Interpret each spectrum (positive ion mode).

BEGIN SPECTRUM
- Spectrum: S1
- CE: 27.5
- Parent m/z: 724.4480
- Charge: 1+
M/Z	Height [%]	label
67.0551	59	C5H7+
71.0500	49	C4H7O+
79.0550	20	C6H7+
81.0706	100	C6H9+
91.0548	35	C7H7+
93.0706	22	C7H9+
107.0859	18	C8H11+
123.1169	23	C9H15+
133.1012	29	C10H13+
151.1119	19	C10H15O+
301.2018	19	C16H29O5+
469.3164	70	C26H45O7+
495.3318	54
527.3586	62	C29H51O8+
END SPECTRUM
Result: C35H66NO14+; most likely C35H62O14 as [M+NH4]+. No structure assigned.

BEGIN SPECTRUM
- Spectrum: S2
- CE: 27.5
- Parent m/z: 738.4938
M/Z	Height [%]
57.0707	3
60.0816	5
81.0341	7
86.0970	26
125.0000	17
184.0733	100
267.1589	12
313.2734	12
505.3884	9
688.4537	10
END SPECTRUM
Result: Unassigned.

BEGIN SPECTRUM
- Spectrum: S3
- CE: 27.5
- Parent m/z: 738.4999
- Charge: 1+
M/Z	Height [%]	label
57.0708	73	C4H9+
87.0447	28	C4H7O2+
89.0603	100	C4H9O2+
91.0549	9	C7H7+
121.0651	16	C8H9O+
131.0703	13	C6H11O3+
133.0861	68	C6H13O3+
147.0806	10	C10H11O+
177.1123	27	C8H17O4+
219.1743	19	C15H23O+
263.2006	31	C17H27O2+
307.2265	9	C19H31O3+
721.4730	10	C37H69O13+
738.5005	11	precursor
END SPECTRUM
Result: C37H72NO13+; most likely C37H68O13 as [M+NH4]+. No structure assigned.

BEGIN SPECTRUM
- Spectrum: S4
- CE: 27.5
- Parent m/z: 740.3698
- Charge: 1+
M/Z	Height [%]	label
85.0290	100	C4H5O2+
91.0547	20	C7H7+
95.0861	22	C7H11+
97.0289	30	C5H5O2+
105.0702	32	C8H9+
107.0859	24	C8H11+
119.0858	23	C9H11+
127.0391	27	C6H7O3+
131.0856	22	C10H11+
145.0495	49	C6H9O4+
145.1012	43	C11H13+
159.1169	24	C12H15+
201.1637	89	C15H21+
219.1742	54	C15H23O+
END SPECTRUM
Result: C33H58NO17+; most likely C33H54O17 as [M+NH4]+. No structure assigned. Likely class: Prenol lipids.

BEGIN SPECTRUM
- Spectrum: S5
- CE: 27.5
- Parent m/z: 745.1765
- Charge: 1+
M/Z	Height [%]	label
123.0443	15	C7H7O2+
127.0392	38	C6H7O3+
135.0442	28	C8H7O2+
139.0390	100	C7H7O3+
151.0391	27	C8H7O3+
163.0392	14	C9H7O3+
179.0340	22	C9H7O4+
203.0339	12	C11H7O4+
263.0550	14	C13H11O6+
287.0551	32	C15H11O6+
289.0706	45	C15H13O6+
299.0551	17	C16H11O6+
317.0656	11	C16H13O7+
425.0869	24	C22H17O9+
END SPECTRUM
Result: C38H33O16+; most likely C38H32O16 as [M+H]+. No structure assigned.

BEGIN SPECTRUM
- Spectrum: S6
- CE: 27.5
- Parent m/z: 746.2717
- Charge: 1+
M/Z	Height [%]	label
85.0290	22	C4H5O2+
127.0391	9	C6H7O3+
133.0649	13	C9H9O+
145.0648	18	C10H9O+
147.0440	23	C9H7O2+
161.0597	19	C10H9O2+
163.0390	100	C9H7O3+
163.0755	16	C10H11O2+
165.0547	27	C9H9O3+
179.0703	21	C10H11O3+
181.0496	12	C9H9O4+
207.0652	50	C11H11O4+
225.0758	92	C11H13O5+
243.0864	70	C11H15O6+
END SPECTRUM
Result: Best ion formula, uncertain: C29H48NO21+.

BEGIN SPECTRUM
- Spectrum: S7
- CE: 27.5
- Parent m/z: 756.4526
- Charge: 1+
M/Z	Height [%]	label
67.0551	74	C5H7+
79.0549	44	C6H7+
81.0706	85	C6H9+
91.0548	60	C7H7+
93.0704	60	C7H9+
105.0702	43	C8H9+
107.0860	44	C8H11+
109.1016	44	C8H13+
133.1013	65	C10H13+
253.1434	100	C14H21O4+
269.1747	51	C15H25O4+
291.1955	29	C18H27O3+
465.2853	37	C26H41O7+
559.3630	89	C33H51O7+
END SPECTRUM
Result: C39H66NO13+; most likely C39H62O13 as [M+NH4]+. No structure assigned.

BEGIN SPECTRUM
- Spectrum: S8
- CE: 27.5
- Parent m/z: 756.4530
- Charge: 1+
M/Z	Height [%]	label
67.0550	62	C5H7+
79.0549	41	C6H7+
81.0706	76	C6H9+
91.0548	47	C7H7+
93.0704	49	C7H9+
105.0703	37	C8H9+
107.0860	36	C8H11+
109.1015	35	C8H13+
133.1013	59	C10H13+
253.1434	100	C14H21O4+
269.1748	49	C15H25O4+
365.2322	26	C21H33O5+
465.2839	24	C26H41O7+
559.3629	70	C33H51O7+
END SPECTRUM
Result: C39H66NO13+; most likely C39H62O13 as [M+NH4]+. No structure assigned.

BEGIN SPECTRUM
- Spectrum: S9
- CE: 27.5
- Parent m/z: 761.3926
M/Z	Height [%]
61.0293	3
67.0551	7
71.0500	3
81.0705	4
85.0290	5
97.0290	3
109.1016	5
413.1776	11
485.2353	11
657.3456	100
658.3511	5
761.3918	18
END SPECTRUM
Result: Unassigned.

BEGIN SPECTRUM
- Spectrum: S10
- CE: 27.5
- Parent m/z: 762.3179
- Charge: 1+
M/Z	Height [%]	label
127.0391	5	C6H7O3+
129.0700	4
131.0857	4	C10H11+
139.0389	8	C7H7O3+
151.0391	3
159.0805	9	C11H11O+
187.0755	7	C12H11O2+
189.0909	3
204.0780	4
249.1121	100	C14H17O4+
267.1228	9	C14H19O5+
END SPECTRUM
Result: C34H52NO18+; most likely C34H48O18 as [M+NH4]+. No structure assigned. Likely class: Lignan glycosides.

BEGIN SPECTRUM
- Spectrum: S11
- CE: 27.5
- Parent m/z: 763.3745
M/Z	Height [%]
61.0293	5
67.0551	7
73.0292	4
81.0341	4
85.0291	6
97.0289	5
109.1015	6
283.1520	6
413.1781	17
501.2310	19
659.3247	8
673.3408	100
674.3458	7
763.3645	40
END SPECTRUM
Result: No confident match or formula.

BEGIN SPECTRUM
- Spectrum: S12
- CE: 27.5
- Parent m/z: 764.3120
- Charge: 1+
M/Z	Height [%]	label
103.0547	16	C8H7+
131.0493	35	C9H7O+
137.0597	71	C8H9O2+
148.0519	8
151.0390	83	C8H7O3+
163.0753	24	C10H11O2+
167.0704	12	C9H11O3+
175.0757	7	C11H11O2+
179.0706	10	C10H11O3+
181.0495	19	C9H9O4+
191.0702	100	C11H11O3+
263.0915	26	C14H15O5+
355.1178	9	C20H19O6+
387.1436	58	C21H23O7+
END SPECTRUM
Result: C37H50NO16+; most likely C37H46O16 as [M+NH4]+. No structure assigned.

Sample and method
Organism listed for the study: Ardisia japonica
Mass spectrometer: Q Exactive
Title: Reference metabolome of Ardisia japonica, several tissues, redundant spectra removed
